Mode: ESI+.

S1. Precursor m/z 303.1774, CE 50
60.056; 12
70.065; 88 [C4H8N+]
84.081; 100 [C5H10N+]
101.070; 19 [C4H9N2O+]
112.087; 11 [C5H10N3+]
116.071; 21 [C5H10NO2+]
129.102; 20 [C6H13N2O+]
158.093; 22 [C6H12N3O2+]
175.119; 27 [C6H15N4O2+]
303.178; 19 [precursor]
Interpretation: Ion formula C11H23N6O4+; adduct and structure open. Observed at 823 s.

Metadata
Organism: Escherichia coli
Instrument: Thermo Orbitrap Exploris 240
Time: 4 h
Treatment: untreated growth control
Material: culture supernatant
Strain: clinical isolate
Title: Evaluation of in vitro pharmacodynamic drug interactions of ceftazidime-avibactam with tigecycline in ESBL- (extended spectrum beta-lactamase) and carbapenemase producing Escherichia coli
